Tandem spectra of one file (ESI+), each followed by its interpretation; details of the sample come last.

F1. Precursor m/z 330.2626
95.0853/451 = C7H11+
107.0853/96 = C8H11+
109.1008/97 = C8H13+
113.0957/290 = C7H13O+
121.1008/161 = C9H13+
135.1164/168 = C10H15+
139.1112/103 = C9H15O+
147.1163/132 = C11H15+
149.1320/103 = C11H17+
161.1318/93 = C12H17+
165.1269/99 = C11H17O+
170.1170/281 = C9H16NO2+
171.1207/144
182.1534/206 = C11H20NO+
184.1325/223 = C10H18NO2+
241.1940/157 = C18H25+
259.2049/426 = C18H27O+
276.2311/265 = C18H30NO+
277.2154/1000 = C18H29O2+
294.2419/638 = C18H32NO2+
312.2522/150 = C18H34NO3+
313.2195/119
Identity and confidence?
The ion is C18H36NO4+. (p = 1.00). Retention 264 s.

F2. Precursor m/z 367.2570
147.1164/70 = C11H15+
159.1164/130 = C12H15+
161.1318/54 = C12H17+
170.1167/123 = C9H16NO2+
173.1320/66 = C13H17+
185.1317/55 = C14H17+
269.1886/158 = C19H25O+
271.2046/122 = C19H27O+
276.2308/110 = C18H30NO+
286.2157/233 = C19H28NO+
287.1997/424 = C19H27O2+
288.2308/142 = C19H30NO+
289.2150/274 = C19H29O2+
297.1845/207
304.2271/120 = C19H30NO2+
305.2102/89 = C19H29O3+
314.2107/209 = C20H28NO2+
315.1944/444
332.2211/458 = C20H30NO3+
333.2050/224
349.2466/506 = C20H33N2O3+
350.2309/1000 = C20H32NO4+
Best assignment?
The ion is C20H35N2O4+. (p = 1.00). Retention 293 s.

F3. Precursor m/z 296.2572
95.0854/284 = C7H11+
97.1010/62 = C7H13+
107.0854/91 = C8H11+
109.1010/298 = C8H13+
121.1009/251 = C9H13+
123.1165/164 = C9H15+
133.1009/89 = C10H13+
135.1165/230 = C10H15+
137.1320/74 = C10H17+
139.1114/79 = C9H15O+
147.1165/126 = C11H15+
149.1321/128 = C11H17+
161.1320/140 = C12H17+
163.1478/75 = C12H19+
173.1320/67
175.1477/96
189.1631/63
243.2103/258 = C18H27+
261.2208/460 = C18H29O+
278.2480/60 = C18H32NO+
279.2311/1000 = C18H31O2+
296.2560/209 = C18H34NO2+ (precursor)
Which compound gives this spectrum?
The ion is C18H34NO2+. Class: Fatty Acyls. (p = 1.00). Retention 309 s.

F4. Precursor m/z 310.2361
109.1008/63 = C8H13+
170.1169/49
229.1942/76 = C17H25+
247.2045/140 = C17H27O+
257.1889/108 = C18H25O+
265.2153/51
275.1995/812 = C18H27O2+
292.2254/88
293.2100/1000 = C18H29O3+
310.2346/291 = C18H32NO3+ (precursor)
What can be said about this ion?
Level 3: related to the [M+NH4]+ ion of 5-(1,2,4a,5-tetramethyl-7-oxo-3,4,8,8a-tetrahydro-2H-naphthalen-1-yl)-3-methylpentanoic acid, CC1=CC(=O)CC2C1(C)CCC(C)C2(C)CCC(C)CC(=O)O, with -C2H4 (-28.0313 Da). That gives C18H28O3 ([M+NH4]+). Treat the relationship as a lead only. Retention 320 s.

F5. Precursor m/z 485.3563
102.0912/117 = C5H12NO+
184.1690/207 = C11H22NO+
302.1955/53 = C15H28NO5+
345.2375/9 = C17H33N2O5+
385.2686/55 = C20H37N2O5+
485.3569/1000 = C26H49N2O6+ (precursor)
What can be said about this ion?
C26H49N2O6+; most likely C26H48N2O6 as [M+H]+. No structure assigned. Class: Piperidines. (p = 0.99). Retention 330 s.
Ranked candidates for C26H48N2O6 [M+H]+: CC1(C)CC(OC(=O)CCC(=O)OC2CC(C)(C)N(CCO)C(C)(C)C2)CC(C)(C)N1CCO, p=49%; CCON1C(C)(C)CC(OC(=O)CCC(=O)OC2CC(C)(C)N(OCC)C(C)(C)C2)CC1(C)C, p=5%; not listed, p=46%

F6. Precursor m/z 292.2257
95.0854/54 = C7H11+
107.0853/72 = C8H11+
121.1009/63 = C9H13+
133.1008/62 = C10H13+
135.0800/67 = C9H11O+
137.0956/66 = C9H13O+
145.1007/90 = C11H13+
149.0957/78 = C10H13O+
151.1113/198 = C10H15O+
152.1066/69 = C9H14NO+
159.1163/84 = C12H15+
161.0957/62 = C11H13O+
163.1113/220 = C11H15O+
165.1270/184 = C11H17O+
170.1171/214 = C9H16NO2+
173.1319/60 = C13H17+
177.1269/230 = C12H17O+
191.1426/93 = C13H19O+
247.2049/101 = C17H27O+
257.1892/195 = C18H25O+
275.1997/949 = C18H27O2+
292.2260/1000 = C18H30NO2+ (precursor)
Annotation?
The ion is C18H30NO2+. (p = 1.00). Retention 339 s.

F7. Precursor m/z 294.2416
107.0853/46 = C8H11+
121.1009/84 = C9H13+
125.0957/107 = C8H13O+
133.1008/48 = C10H13+
135.1165/96 = C10H15+
139.1113/81 = C9H15O+
147.1165/44 = C11H15+
149.1322/44 = C11H17+
151.1114/56 = C10H15O+
153.1270/49 = C10H17O+
161.1320/50 = C12H17+
165.1270/50 = C11H17O+
167.1062/41 = C10H15O2+
179.1426/66 = C12H19O+
231.2101/50 = C17H27+
241.1945/68 = C18H25+
249.2207/58 = C17H29O+
259.2051/146 = C18H27O+
277.2156/1000 = C18H29O2+
294.2420/546 = C18H32NO2+ (precursor)
Annotation?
The ion is C18H32NO2+. (p = 1.00). Retention 377 s.

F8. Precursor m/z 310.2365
170.1169/72 = C9H16NO2+
229.1940/53 = C17H25+
247.2048/116 = C17H27O+
257.1892/72 = C18H25O+
265.2155/57 = C17H29O2+
275.1996/461 = C18H27O2+
292.2253/70 = C18H30NO2+
292.2440/41
293.2102/1000 = C18H29O3+
310.2350/207 = C18H32NO3+ (precursor)
Best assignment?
The ion is C18H32NO3+. (p = 0.99). Retention 382 s.

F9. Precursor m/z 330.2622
95.0853/187 = C7H11+
109.1009/192 = C8H13+
121.1008/250 = C9H13+
125.0957/215 = C8H13O+
139.1112/194 = C9H15O+
141.0906/130 = C8H13O2+
149.0956/149 = C10H13O+
153.0906/207 = C9H13O2+
155.1062/192 = C9H15O2+
158.1171/180 = C8H16NO2+
167.1061/198 = C10H15O2+
170.1169/130 = C9H16NO2+
171.1010/140 = C9H15O3+
172.1326/126 = C9H18NO2+
179.1425/292 = C12H19O+
184.1326/130 = C10H18NO2+
188.1275/160 = C9H18NO3+
259.2049/280 = C18H27O+
277.2155/1000 = C18H29O2+
294.2420/246 = C18H32NO2+
295.2256/191 = C18H31O3+
313.2367/130 = C18H33O4+
Annotation?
The ion is C18H36NO4+. (p = 1.00). Retention 392 s.

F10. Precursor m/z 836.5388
91.0539/122 = C7H7+
95.0855/193 = C7H11+
97.1008/90 = C7H13+
105.0690/81 = C8H9+
107.0860/86 = C8H11+
109.1010/98 = C8H13+
119.0853/151 = C9H11+
145.1008/125 = C11H13+
146.1543/61 = C8H20NO+
152.1586/69
200.2389/73
207.9978/153
305.9875/61
341.3039/534 = C21H41O3+
385.2750/99
394.0133/63
486.2799/73 = C21H45NO9P+
538.7724/64
651.5330/1000
656.4831/70 = C33H71NO9P+
687.2361/77
749.4995/126
Best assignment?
Level 3: PS 40:6 | C46H78NO10P | [M+H]+. Sum composition; the individual chains are not resolved. Retention 413 s.

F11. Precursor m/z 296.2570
93.0697/101 = C7H9+
95.0853/300 = C7H11+
97.1010/79 = C7H13+
107.0852/172 = C8H11+
109.1009/344 = C8H13+
119.0852/123 = C9H11+
121.1008/357 = C9H13+
123.1165/155 = C9H15+
127.1113/416 = C8H15O+
135.1165/509 = C10H15+
137.1320/126 = C10H17+
149.1320/227 = C11H17+
151.1477/97 = C11H19+
153.1270/114 = C10H17O+
163.1477/91 = C12H19+
167.1426/192 = C11H19O+
169.1218/191 = C10H17O2+
233.2256/675 = C17H29+
243.2101/267 = C18H27+
261.2206/541 = C18H29O+
279.2311/1000 = C18H31O2+
296.2575/292 = C18H34NO2+ (precursor)
What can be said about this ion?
The ion is C18H34NO2+. (p = 1.00). Retention 432 s.

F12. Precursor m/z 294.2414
107.0853/47 = C8H11+
109.1010/58 = C8H13+
121.1009/63 = C9H13+
125.0958/76 = C8H13O+
127.1114/54 = C8H15O+
133.1009/70 = C10H13+
135.1165/57 = C10H15+
139.1114/68 = C9H15O+
147.1165/56 = C11H15+
151.1115/106 = C10H15O+
161.1321/64 = C12H17+
165.1270/117 = C11H17O+
168.1378/66 = C10H18NO+
170.1172/54 = C9H16NO2+
179.1427/249 = C12H19O+
231.2101/55 = C17H27+
241.1946/57 = C18H25+
249.2207/72 = C17H29O+
259.2051/140 = C18H27O+
277.2157/1000 = C18H29O2+
294.2421/370 = C18H32NO2+ (precursor)
Annotation?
The ion is C18H32NO2+. (p = 1.00). Retention 444 s.

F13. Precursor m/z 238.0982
125.0150/211 = C7H6Cl+ chlorobenzyl
152.0258/37 = C8H7ClN+
163.0306/28 = C10H8Cl+
179.0617/264 = C11H12Cl+
189.0460/27 = C12H10Cl+
207.0566/435 = C12H12ClO+
220.0881/440 = C13H15ClN+
238.0987/1000 = C13H17ClNO+ (precursor)
What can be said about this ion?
Ketamine, C13H16ClNO, [M+H]+, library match (level 2). SMILES CNC1(c2ccccc2Cl)CCCCC1=O. Compound class: Benzenoids / Benzene and substituted derivatives. Retention 445 s.

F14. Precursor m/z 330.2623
95.0853/235 = C7H11+
107.0852/115 = C8H11+
111.0801/141 = C7H11O+
121.1007/130 = C9H13+
125.0956/161 = C8H13O+
135.0798/141 = C9H11O+
137.0956/111 = C9H13O+
139.0748/123 = C8H11O2+
141.0905/124 = C8H13O2+
144.1013/129 = C7H14NO2+
153.0905/269 = C9H13O2+
157.0854/176 = C8H13O3+
170.1170/140 = C9H16NO2+
174.1118/121 = C8H16NO3+
179.1425/139 = C12H19O+
193.1580/222
217.1943/239 = C16H25+
249.2202/116 = C17H29O+
259.2048/292 = C18H27O+
277.2154/1000 = C18H29O2+
294.2417/161 = C18H32NO2+
295.2258/205 = C18H31O3+
Annotation?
The ion is C18H36NO4+. (p = 0.99). Retention 456 s.

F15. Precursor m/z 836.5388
91.0543/98 = C7H7+
93.0693/86 = C7H9+
95.0851/159 = C7H11+
105.0695/129 = C8H9+
109.1012/105 = C8H13+
117.0689/91 = C9H9+
119.0851/177 = C9H11+
119.1515/70
131.0845/95 = C10H11+
133.1001/73 = C10H13+
145.1001/112 = C11H13+
155.0094/95 = C3H8O5P+
162.0768/73
207.9979/91
316.8809/74
341.3040/434 = C21H41O3+
354.3004/127 = C21H40NO3+
401.0846/68
480.1314/80
651.5313/1000
738.5751/72
749.4980/88
What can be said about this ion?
PS 40:6, C46H78NO10P, [M+H]+; phosphatidylserine by its class-specific fragments. Retention 479 s.

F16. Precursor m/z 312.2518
95.0853/62 = C7H11+
109.1008/82 = C8H13+
111.0799/42 = C7H11O+
121.1011/77 = C9H13+
123.1163/44 = C9H15+
127.1109/48 = C8H15O+
135.1160/95 = C10H15+
147.1165/46 = C11H15+
149.1329/53 = C11H17+
151.1113/43 = C10H15O+
163.1129/49
165.1265/82 = C11H17O+
170.1180/49 = C9H16NO2+
175.1471/45
179.1425/128 = C12H19O+
231.2101/61 = C17H27+
241.1936/46 = C18H25+
249.2209/81 = C17H29O+
259.2051/129 = C18H27O+
277.2154/1000 = C18H29O2+
294.2428/136 = C18H32NO2+
295.2262/354 = C18H31O3+
Identity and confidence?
C18H34NO3+; most likely C18H30O3 as [M+NH4]+. No structure assigned. (p = 0.71). Retention 486 s.
Ranked candidates for C18H30O3 [M+NH4]+: 8-(5-hexylfuran-2-yl)octanoic acid, CCCCCCc1ccc(CCCCCCCC(=O)O)o1, p=9%; not listed, p=91%

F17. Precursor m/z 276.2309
105.0694/24 = C8H9+
107.0853/28 = C8H11+
119.0850/34 = C9H11+
121.1008/52 = C9H13+
133.1007/48 = C10H13+
135.1165/93 = C10H15+
145.1006/28 = C11H13+
147.1163/79 = C11H15+
149.1320/96 = C11H17+
159.1161/41 = C12H15+
161.1319/158 = C12H17+
163.1474/50 = C12H19+
173.1319/41 = C13H17+
175.1474/142 = C13H19+
177.1269/27 = C12H17O+
185.1316/33
217.1943/87 = C16H25+
231.2097/55 = C17H27+
241.1943/218 = C18H25+
248.2081/24
259.2048/517 = C18H27O+
276.2308/1000 = C18H30NO+ (precursor)
Identity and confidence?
The ion is C18H30NO+. (p = 0.98). Retention 493 s.

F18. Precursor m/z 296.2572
95.0854/176 = C7H11+
107.0853/71 = C8H11+
109.1009/258 = C8H13+
119.0853/111 = C9H11+
121.1009/147 = C9H13+
123.1165/117 = C9H15+
127.1114/427 = C8H15O+
135.1165/311 = C10H15+
137.0957/66 = C9H13O+
137.1320/62 = C10H17+
141.1270/78 = C9H17O+
149.1321/73 = C11H17+
153.1270/186 = C10H17O+
169.1219/167 = C10H17O2+
181.1582/64 = C12H21O+
195.1739/63 = C13H23O+
233.2256/172 = C17H29+
243.2102/147 = C18H27+
251.2362/77 = C17H31O+
261.2206/317 = C18H29O+
279.2311/1000 = C18H31O2+
296.2578/216 = C18H34NO2+ (precursor)
What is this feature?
The ion is C18H34NO2+. (p = 0.98). Retention 498 s.

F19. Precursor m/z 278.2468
95.0853/196 = C7H11+
107.0851/65 = C8H11+
109.1008/156 = C8H13+
121.1007/107 = C9H13+
123.1164/138 = C9H15+
133.1006/55 = C10H13+
135.1164/93 = C10H15+
137.1318/114 = C10H17+
145.1007/60 = C11H13+
147.1162/64 = C11H15+
149.1319/140 = C11H17+
151.1475/63 = C11H19+
161.1318/67 = C12H17+
163.1474/154 = C12H19+
173.1318/93
177.1632/149 = C13H21+
187.1473/65
219.2103/79 = C16H27+
233.2256/92 = C17H29+
243.2099/498 = C18H27+
261.2203/923 = C18H29O+
278.2470/1000 = C18H32NO+ (precursor)
Which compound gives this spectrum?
The ion is C18H32NO+. (p = 0.99). Retention 498 s.

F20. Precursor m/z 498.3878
109.1008/96 = C8H13+
152.1063/100 = C9H14NO+
154.1220/248 = C9H16NO+
155.1060/117 = C9H15O2+
170.1169/285 = C9H16NO2+
171.1486/378 = C9H19N2O+
172.1323/95 = C9H18NO2+
180.1374/142 = C11H18NO+
183.1485/270 = C10H19N2O+
197.1641/1000 = C11H21N2O+
278.2104/167 = C17H28NO2+
295.2367/254 = C17H31N2O2+
311.2680/177 = C18H35N2O2+
339.2631/102 = C19H35N2O3+
349.2473/210
353.2785/165 = C20H37N2O3+
366.2736/394 = C20H36N3O3+
378.2733/135
396.2840/394 = C21H38N3O4+
463.3523/106 = C27H47N2O4+
480.3779/166 = C27H50N3O4+
498.3906/385 = C27H52N3O5+ (precursor)
Which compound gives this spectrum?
Best ion formula, uncertain: C27H52N3O5+. (p = 0.78). Retention 505 s.

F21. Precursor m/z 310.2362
113.0958/46 = C7H13O+
133.1009/51 = C10H13+
149.0957/42 = C10H13O+
151.1114/52 = C10H15O+
163.1112/73 = C11H15O+
165.1270/45 = C11H17O+
177.1271/50 = C12H17O+
195.1376/57 = C12H19O2+
223.1323/50 = C13H19O3+
229.1944/43 = C17H25+
247.2049/220 = C17H27O+
257.1891/52 = C18H25O+
265.2154/120 = C17H29O2+
275.1997/474 = C18H27O2+
292.2264/59 = C18H30NO2+
293.2102/1000 = C18H29O3+
310.2360/107 = C18H32NO3+ (precursor)
Identity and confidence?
The ion is C18H32NO3+. (p = 1.00). Retention 514 s.

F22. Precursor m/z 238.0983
125.0149/210 = C7H6Cl+ chlorobenzyl
152.0258/38 = C8H7ClN+
163.0305/26 = C10H8Cl+
179.0617/264 = C11H12Cl+
189.0460/27 = C12H10Cl+
207.0565/436 = C12H12ClO+
220.0881/449 = C13H15ClN+
238.0987/1000 = C13H17ClNO+ (precursor)
Which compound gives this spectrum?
Putatively Ketamine (C13H16ClNO, [M+H]+): CNC1(c2ccccc2Cl)CCCCC1=O. Class: Benzenoids / Benzene and substituted derivatives. Retention 517 s.

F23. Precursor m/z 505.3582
210.1093/663 = C9H17NNaO3+
318.2394/1000 = C18H33NNaO2+
505.3592/761 = C27H50N2NaO5+ (precursor)
What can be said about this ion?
The ion is C27H50N2NaO5+. (p = 0.93). Retention 549 s.

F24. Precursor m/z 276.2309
107.0854/30 = C8H11+
119.0852/31 = C9H11+
121.1009/64 = C9H13+
133.1008/47 = C10H13+
135.1165/122 = C10H15+
147.1164/92 = C11H15+
149.1320/126 = C11H17+
159.1164/33 = C12H15+
161.1320/158 = C12H17+
163.1111/26 = C11H15O+
163.1477/55 = C12H19+
173.1319/30 = C13H17+
175.1475/105 = C13H19+
177.1269/29 = C12H17O+
185.1319/27
199.1474/23 = C15H19+
217.1942/49 = C16H25+
231.2099/53 = C17H27+
241.1944/185 = C18H25+
248.2087/27
259.2050/482 = C18H27O+
276.2311/1000 = C18H30NO+ (precursor)
Best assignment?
The ion is C18H30NO+. (p = 0.98). Retention 555 s.

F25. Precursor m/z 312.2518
95.0853/102 = C7H11+
109.1008/158 = C8H13+
121.1007/99 = C9H13+
123.1164/213 = C9H15+
125.0955/99 = C8H13O+
127.1113/203 = C8H15O+
133.1007/87 = C10H13+
135.1162/89 = C10H15+
140.1429/100
151.1111/138 = C10H15O+
153.0904/148 = C9H13O2+
169.1216/596 = C10H17O2+
170.1170/250 = C9H16NO2+
184.1324/90 = C10H18NO2+
186.1481/184 = C10H20NO2+
231.2099/243 = C17H27+
249.2206/188 = C17H29O+
259.2052/164 = C18H27O+
277.2154/1000 = C18H29O2+
294.2419/321 = C18H32NO2+
295.2261/547 = C18H31O3+
312.2532/280 = C18H34NO3+ (precursor)
What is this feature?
The ion is C18H34NO3+. (p = 1.00). Retention 557 s.

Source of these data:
Species: Mus musculus
Mass spectrometer: LTQ Orbitrap Velos
Preparation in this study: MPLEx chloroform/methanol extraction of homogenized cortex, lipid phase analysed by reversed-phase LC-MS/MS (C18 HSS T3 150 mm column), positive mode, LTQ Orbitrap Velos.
Run details: material: brain cortex; treatment: mock (PBS); time: 6 days; method: LC-MS/MS lipidomics, positive mode, C18 150 mm; extract: MPLEx chloroform/methanol, lipid phase; strain: C57BL/6J
Data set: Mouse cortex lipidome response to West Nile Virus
Tags: omics, lipidomics, WNV
